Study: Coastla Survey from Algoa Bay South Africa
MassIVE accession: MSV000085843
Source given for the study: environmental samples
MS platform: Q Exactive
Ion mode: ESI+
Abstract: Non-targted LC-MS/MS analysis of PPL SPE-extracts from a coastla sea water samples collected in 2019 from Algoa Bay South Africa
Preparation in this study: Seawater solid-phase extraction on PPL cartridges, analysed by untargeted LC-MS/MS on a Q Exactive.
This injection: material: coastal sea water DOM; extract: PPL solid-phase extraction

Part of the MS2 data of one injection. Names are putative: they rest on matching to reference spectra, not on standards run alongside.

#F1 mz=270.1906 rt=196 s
87.0443	36
89.0602	776	C4H9O2+
91.0550	41	C7H7+
103.0757	999	C5H11O2+ from *CCOCCOC
104.0711	21
133.0860	447
147.1017	325	C7H15O3+ from *CCOCCOCCOC
165.1123	26
177.1124	76	C8H17O4+ loss of C3H11NO2
209.1388	43	C9H21O5+ loss of C2H7NO
215.9277	20
229.0951	28
235.0982	21
253.1644	741	C11H25O6+ loss of NH3
255.0892	29
2,5,8,11,14-Pentaoxahexadecan-16-ol, COCCOCCOCCOCCOCCO; C11H24O6, [M+NH4]+. No standard was run.
Chance of each structure for C11H24O6 [M+NH4]+: 2,5,8,11,14-Pentaoxahexadecan-16-ol, COCCOCCOCCOCCOCCO, p=95%; not listed, p=5%

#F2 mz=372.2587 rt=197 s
87.0447	26
89.0602	999	C4H9O2+
133.0860	948
177.1121	248	C8H17O4+
195.1221	23
221.1380	45
239.1486	60	C10H23O6+
283.1747	63
327.2011	707	C14H31O8+ loss of C2H7N
372.2573	79	C16H38NO8+ precursor
Likely formula C16H34O8 ([M+NH4]+, ion C16H38NO8+). Class: Organooxygen compounds.
Chance of each structure for C16H34O8 [M+NH4]+: CCOCCOCCOCCOCCOCCOCCOCCO, p=20%; not listed, p=80%

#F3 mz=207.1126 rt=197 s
91.0547	375	C7H7+
105.0702	41
106.0655	171	C7H8N+
117.0701	100	C9H9+ loss of C2H6N2O2
119.0857	418	C9H11+ loss of C2H4N2O2
121.1014	31
133.1012	44
134.0965	35	C9H12N+ loss of C2H3NO2
147.0803	32
147.1165	43
149.0960	28
161.0959	57
161.1325	39
162.0913	999	C10H12NO+ loss of CH3NO
171.0833	30
189.0911	31
189.1270	38
207.1162	133
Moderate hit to Phenylethylmalonamide, CCC(C(N)=O)(C(N)=O)c1ccccc1; C11H14N2O2 as [M+H]+. The formula is firmer than the structure.

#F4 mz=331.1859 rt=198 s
82.0656	13	C5H8N+
104.0709	176	C4H10NO2+
139.0153	15
146.0700	6
146.0809	41	C6H12NO3+
182.1177	16	C10H16NO2+
186.1124	145	C9H16NO3+
192.1018	6
200.1280	21	C10H18NO3+
210.1123	102	C11H16NO3+
211.1130	6
225.1636	6
228.1230	279	C11H18NO4+
313.1816	8
331.1866	999	C15H27N2O6+ precursor
Composition C15H27N2O6+; not identified further.
Chance of each structure for C15H26N2O6 [M+H]+: O=C(O)CCCNC(=O)CCCCCC(=O)NCCCC(=O)O, p=26%; not listed, p=74%

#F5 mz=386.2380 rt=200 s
87.0446	839	C4H7O2+
89.0602	618	C4H9O2+
103.0393	999	C4H7O3+
113.0600	61	C6H9O2+
121.0862	47	C5H13O3+
131.0704	217	C6H11O3+
133.0860	617
147.0652	148	C6H11O4+
163.0968	46	C7H15O4+
175.0962	102	C8H15O4+
177.1116	123
191.0917	69	C8H15O5+
207.1226	113	C9H19O5+
235.1172	128
295.1752	72	C13H27O7+ loss of C3H9NO2
323.1708	50	C14H27O8+ loss of C2H9NO
341.1805	524	C14H29O9+ loss of C2H7N
386.2400	84	C16H36NO9+ precursor
Likely formula C16H32O9 ([M+NH4]+, ion C16H36NO9+).
Chance of each structure for C16H32O9 [M+NH4]+: CCOC(=O)COCCOCCOCCOCCOCCOCCO, p=16%; not listed, p=84%

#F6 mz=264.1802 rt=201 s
88.0399	86	C3H6NO2+
97.1013	20
104.0709	178	C4H10NO2+
114.1280	595	C7H16N+
126.1280	122	C8H16N+
144.1385	128
152.1436	41
160.1122	28
160.1331	101	C8H18NO2+
172.1332	228	C9H18NO2+ loss of C3H8O3
198.1496	30
218.1751	999	C11H24NO3+ loss of CH2O2
220.1807	23
246.1482	24
246.1698	36	C12H24NO4+ loss of H2O
264.1806	549	C12H26NO5+ precursor
Level 3: related to the [M+H]+ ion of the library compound, CC(C)CC(NCC(O)C(O)CO)C(=O)O, with +C2H4 (+28.0313 Da). That gives C12H25NO5 ([M+H]+). The scaffold is a hypothesis.

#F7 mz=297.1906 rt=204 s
87.0445	60	C4H7O2+
89.0602	999	C4H9O2+
103.0758	34
107.0860	24
133.0860	597
149.0233	36
151.0965	26
158.9757	62
177.1127	63	C8H17O4+
187.1122	24
191.1064	27
195.1229	30
200.9868	42
225.0436	50
232.9280	77
239.1483	148
250.9387	39
255.0089	33
Likely formula C13H28O7 ([M+H]+, ion C13H29O7+). Class: Organooxygen compounds.

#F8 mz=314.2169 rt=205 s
87.0445	53	C4H7O2+
89.0602	999	C4H9O2+
103.0759	47	C5H11O2+
122.0811	27
131.0704	23
133.0860	762
147.1014	60	C7H15O3+
177.1125	88
191.1276	26
195.1231	62	C8H19O5+
239.1483	85
279.1227	21
297.1903	266
Likely formula C13H28O7 ([M+NH4]+, ion C13H32NO7+).
Chance of each structure for C13H28O7 [M+NH4]+: hexaethylene glycol monomethyl ether, COCCOCCOCCOCCOCCOCCO, p=30%; OCCCOCCOCCOCCOCCOCCO, p=25%; CC(O)COCCOCCOCCOCCOCCO, p=7%; not listed, p=38%

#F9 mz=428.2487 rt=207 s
83.0497	112	C5H7O+
87.0446	324	C4H7O2+
89.0603	999	C4H9O2+
99.0445	532	C5H7O2+
103.0394	97	C4H7O3+
111.0445	178	C6H7O2+
113.0598	73	C6H9O2+
129.0548	207	C6H9O3+
133.0861	637
150.0779	157
151.0814	80
155.0700	430	C8H11O3+
173.0810	360	C8H13O4+
177.1123	144	C8H17O4+
217.1067	355	C10H17O5+
396.1427	76
411.1292	75
411.2227	315	C18H35O10+ loss of NH3
Likely formula C18H34O10 ([M+NH4]+, ion C18H38NO10+).

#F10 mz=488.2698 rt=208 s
84.0448	24
86.0606	37
87.0447	31
89.0602	95	C4H9O2+
102.0554	37
104.0710	130	C4H10NO2+
133.0861	29
170.0817	34
188.0917	350	C8H14NO4+
206.1027	79	C8H16NO5+
294.1542	22
320.1703	21
470.2595	999	C20H40NO11+ loss of H2O
488.2670	33	C20H42NO12+ precursor
C20H42NO12+ fits the precursor and fragments; [M+H]+ of C20H41NO12. Structure not assigned.

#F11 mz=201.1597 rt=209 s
113.1076	351	C6H13N2+ loss of C4H8O2
114.0916	999	C6H12NO+ loss of C4H9NO
131.1180	264	C6H15N2O+ loss of C4H6O
201.1599	88	C10H21N2O2+ precursor
Likely formula C10H20N2O2 ([M+H]+, ion C10H21N2O2+).

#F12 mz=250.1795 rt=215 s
91.0547	668	C7H7+
158.1176	306	C8H16NO2+ loss of C7H8
250.1800	999	C15H24NO2+ precursor
Likely formula C15H24NO2 ([M]+, ion C15H24NO2+).
Chance of each structure: C[N+](C)(CCCCCC(=O)O)Cc1ccccc1 as [M]+ (in silico), p=21%; 8-(benzylamino)octanoic acid, O=C(O)CCCCCCCNCc1ccccc1 as [M+H]+, p=3%; not listed, p=76%

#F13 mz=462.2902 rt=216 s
87.0446	108	C4H7O2+
89.0602	999	C4H9O2+
99.0446	29
101.0601	176
107.0707	22
131.0701	20	C6H11O3+
133.0860	957
145.0859	231
151.0969	31
177.1121	153	C8H17O4+
189.1125	56
195.1229	71
207.1221	37
239.1489	25
251.1484	39
295.1744	23
357.2113	26
445.2644	233	C19H41O11+ loss of NH3
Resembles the [M+NH4]+ spectrum of undecaethylene glycol (OCCOCCOCCOCCOCCOCCOCCOCCOCCOCCOCCO, m/z 520.3328); the precursor differs by -C3H6O. So [M+NH4]+ of C19H40O11. Treat the relationship as a lead only.

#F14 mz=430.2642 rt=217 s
87.0446	999	C4H7O2+
89.0602	254	C4H9O2+
95.0496	39
113.0599	136	C6H9O2+
117.0910	27
131.0702	121	C6H11O3+
133.0858	115
157.0861	24
175.0967	24
177.1128	28
219.1232	27
Likely formula C18H36O10 ([M+NH4]+, ion C18H40NO10+).
Chance of each structure for C18H36O10 [M+NH4]+: CC(=O)OCCOCCOCCOCCOCCOCCOCCOCCO (in silico), p=19%; OCCOCCOCCOC=COCCOCCOCCOCCOCCO, p=4%; not listed, p=77%

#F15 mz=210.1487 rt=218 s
95.0497	33
107.0859	96	C8H11+
109.0651	40	C7H9O+
109.1012	30
135.0805	276	C9H11O+ loss of C3H9NO
151.0753	21
151.1118	684	C10H15O+ loss of C2H5NO
153.0907	23
193.1223	999	C12H17O2+ loss of NH3
210.1474	39	C12H20NO2+ precursor
Composition C12H20NO2+; not identified further.

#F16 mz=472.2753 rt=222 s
83.0497	128	C5H7O+
87.0447	383	C4H7O2+
89.0603	999	C4H9O2+
99.0445	579	C5H7O2+
103.0394	117	C4H7O3+
111.0443	207	C6H7O2+
113.0604	79	C6H9O2+
117.0554	67	C5H9O3+
129.0548	154	C6H9O3+
131.0707	109	C6H11O3+
133.0863	565
155.0707	201	C8H11O3+
173.0811	600	C8H13O4+
177.1123	121	C8H17O4+
217.1069	216	C10H17O5+
261.1342	77
455.2485	309	C20H39O11+ loss of NH3
472.2792	79	C20H42NO11+ precursor
Likely formula C20H38O11 ([M+NH4]+, ion C20H42NO11+).
Chance of each structure for C20H38O11 [M+NH4]+: OCCOCCOCCOCCOC1COC2C(OCCOCCOCCO)COC12 (in silico), p=12%; OCCOCCOCCOCCOC=COC=COCCOCCOCCOCCO (in silico), p=3%; not listed, p=85%

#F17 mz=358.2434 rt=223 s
87.0446	71	C4H7O2+
89.0602	999	C4H9O2+
103.0756	22
107.0707	21
131.0704	22
133.0860	573
147.1018	21
177.1123	170	C8H17O4+
195.1231	23
239.1487	30
283.1751	250	C12H27O7+ loss of C3H9NO
341.2170	135	C15H33O8+ loss of NH3
Likely formula C15H32O8 ([M+NH4]+, ion C15H36NO8+).
Chance of each structure for C15H32O8 [M+NH4]+: COCCOCCOCCOCCOCCOCCOCCO, p=30%; OCCCOCCOCCOCCOCCOCCOCCO, p=19%; CC(O)COCCOCCOCCOCCOCCOCCO, p=17%; CC(CO)OCCOCCOCCOCCOCCOCCO (in silico), p=3%; not listed, p=31%

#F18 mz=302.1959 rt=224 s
104.0708	99	C4H10NO2+
122.0971	44	C8H12N+
146.0814	27
148.1125	35
166.1227	189	C10H16NO+
186.1124	57	C9H16NO3+
252.1602	30
270.1698	999	C14H24NO4+ loss of CH4O
284.1844	53
302.1978	541	C15H28NO5+ precursor
Likely formula C15H27NO5 ([M+H]+, ion C15H28NO5+).

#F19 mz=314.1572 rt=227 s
87.0443	30
89.0601	47	C4H9O2+
101.0599	26
103.0394	233	C4H7O3+
103.0756	50	C5H11O2+
126.0527	339	C4H9NNaO2+
145.1005	20
163.0969	21
173.0971	20
211.0939	986	C9H16NaO4+
215.1084	26
233.1521	26
250.1275	21
297.1347	33
314.1567	999	C13H25NNaO6+ precursor
Likely formula C13H25NO6 ([M+Na]+, ion C13H25NNaO6+). Another ion of the same compound would help confirm this.

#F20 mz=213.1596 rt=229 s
93.0704	102	C7H9+
97.0651	56	C6H9O+
107.0859	206	C8H11+
109.0651	287	C7H9O+
109.1013	51	C8H13+
113.0713	669	C5H9N2O+
121.1013	70	C9H13+ loss of C2H8N2O2
135.0806	92	C9H11O+ loss of C2H10N2O
135.1166	114	C10H15+ loss of CH6N2O2
137.0599	46
139.0865	184	C7H11N2O+ loss of C4H10O
149.0961	112	C10H13O+ loss of CH8N2O
152.1435	93	C10H18N+ loss of CH3NO2
153.0913	133	C9H13O2+ loss of C2H8N2
177.0912	144
195.1012	71
195.1492	864	C11H19N2O+ loss of H2O
213.1597	999	C11H21N2O2+ precursor
Likely formula C11H20N2O2 ([M+H]+, ion C11H21N2O2+).
Chance of each structure for C11H20N2O2 [M+H]+: 4-methyl-5-(6-oxoheptyl)imidazolidin-2-one, CC(=O)CCCCCC1NC(=O)NC1C, p=33%; not listed, p=67%

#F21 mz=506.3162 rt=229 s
83.0497	23
87.0446	97	C4H7O2+
89.0602	999	C4H9O2+
99.0445	33
101.0601	155
133.0860	938
145.0859	179
171.1018	20
177.1122	146	C8H17O4+
189.1121	52
195.1227	59
207.1223	25	C9H19O5+
215.1279	32
221.1384	23	C10H21O5+
239.1493	38
295.1746	23
401.2390	21
489.2906	162	C21H45O12+ loss of NH3
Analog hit: undecaethylene glycol | OCCOCCOCCOCCOCCOCCOCCOCCOCCOCCOCCO | [M+NH4]+ | delta -14.0157 | -CH2. That gives C21H44O12 ([M+NH4]+). The scaffold is a hypothesis.

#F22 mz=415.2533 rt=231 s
87.0446	64	C4H7O2+
89.0602	999	C4H9O2+
133.0860	608
177.1122	106	C8H17O4+
[M+H]+ of C18H38O10. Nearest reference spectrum Nonaethylene glycol, OCCOCCOCCOCCOCCOCCOCCOCCOCCO; the fit is partial, so an isomer is as likely. Belongs to Organooxygen compounds.

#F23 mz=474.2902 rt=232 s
87.0446	999	C4H7O2+
89.0603	314	C4H9O2+
95.0495	25
113.0601	164	C6H9O2+
117.0910	22
131.0704	92	C6H11O3+
133.0860	190
157.0861	28
175.0968	45	C8H15O4+
177.1123	37
375.1467	21
456.1620	24
Likely formula C20H40O11 ([M+NH4]+, ion C20H44NO11+). Class: Organooxygen compounds.
Chance of each structure for C20H40O11 [M+NH4]+: CC(=O)OCCOCCOCCOCCOCCOCCOCCOCCOCCO (in silico), p=23%; not listed, p=77%

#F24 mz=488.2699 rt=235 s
87.0446	999	C4H7O2+
89.0603	164	C4H9O2+
95.0497	22
99.0446	39
103.0394	772	C4H7O3+
103.0755	60	C5H11O2+
113.0599	21
131.0703	103	C6H11O3+
133.0859	120
147.0652	71	C6H11O4+
157.0860	26
175.0974	28
177.1123	28
191.0914	22
207.1226	27
219.1228	27
235.1187	33
Likely formula C20H38O12 ([M+NH4]+, ion C20H42NO12+).
Chance of each structure for C20H38O12 [M+NH4]+: CC(=O)OCCOCCOCCOCCOCCOCCOCCOCCOCC(=O)O, p=23%; COC(=O)CCOCCOCCOCCOCCOCCOCCOCCOCC(=O)O, p=13%; O=CCOCCOCCOCCOCCOCCOCCOCCOCCOCC(=O)O (in silico), p=5%; not listed, p=59%

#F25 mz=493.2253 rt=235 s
77.9894	16
87.0446	460	C4H7O2+
88.0478	99
89.0601	115	C4H9O2+
90.0635	31
113.0600	101	C6H9O2+
114.0633	46
131.0704	43	C6H11O3+
132.0738	27
133.0863	50
134.0901	37
175.0971	29	C8H15O4+
435.2195	224
475.1546	24
493.2263	999	C20H38NaO12+ precursor
Likely formula C20H38O12 ([M+Na]+, ion C20H38NaO12+). Class: Carboxylic acids and derivatives. Another ion of the same compound would help confirm this.

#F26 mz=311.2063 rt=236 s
87.0444	58	C4H7O2+
89.0603	999	C4H9O2+
93.0703	22
103.0758	26
107.0709	33
119.0857	22
133.0861	314
151.0974	26
153.0550	22
161.0962	23
173.0965	23
177.0913	32
177.1129	107	C8H17O4+
195.1229	148	C8H19O5+
209.1175	145	C12H17O3+
237.1122	115
253.1649	26
293.1407	29
Likely formula C14H30O7 ([M+H]+, ion C14H31O7+). Class: Organooxygen compounds.

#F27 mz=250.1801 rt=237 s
107.0495	204	C7H7O+
121.0650	59	C8H9O+
133.0647	279	C9H9O+
145.0652	97
159.0803	102
190.0863	77
201.1276	276	C14H17O+ loss of CH7NO
204.1017	70
226.0375	49
232.0974	82
232.1337	79
232.1694	999	C15H22NO+ loss of H2O
250.1803	979	C15H24NO2+ precursor
[M+H]+ of N,O-Didesvenlafaxine (C15H23NO2); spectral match. CNCC(c1ccc(O)cc1)C1(O)CCCCC1

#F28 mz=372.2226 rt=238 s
87.0445	33
89.0602	999	C4H9O2+
133.0860	761
177.1121	179	C8H17O4+
205.1071	45
221.1391	24
239.1486	36
283.1752	51	C12H27O7+ loss of C3H7NO2
327.2013	358	C14H31O8+ loss of CH3NO
355.1967	70	C15H31O9+ loss of NH3
Likely formula C15H30O9 ([M+NH4]+, ion C15H34NO9+). Class: Carboxylic acids and derivatives.
Chance of each structure for C15H30O9 [M+NH4]+: O=C(O)CCOCCOCCOCCOCCOCCOCCO, p=43%; COC(=O)COCCOCCOCCOCCOCCOCCO, p=9%; not listed, p=48%

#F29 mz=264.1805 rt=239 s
87.0447	23
100.1125	719	C6H14N+
102.0553	51	C4H8NO2+
104.0710	234	C4H10NO2+
112.1124	97	C7H14N+
114.1279	22
138.1281	38
144.1383	384	C8H18NO+
160.1331	192	C8H18NO2+
168.1381	32
172.1331	221	C9H18NO2+ loss of C3H8O3
186.1492	35
198.1490	66	C11H20NO2+ loss of CH6O3
204.1595	999	C10H22NO3+ loss of C2H4O2
228.1593	23
246.1705	44	C12H24NO4+ loss of H2O
264.1804	764	C12H26NO5+ precursor
Composition C12H26NO5+; not identified further. Class: Carboxylic acids and derivatives.
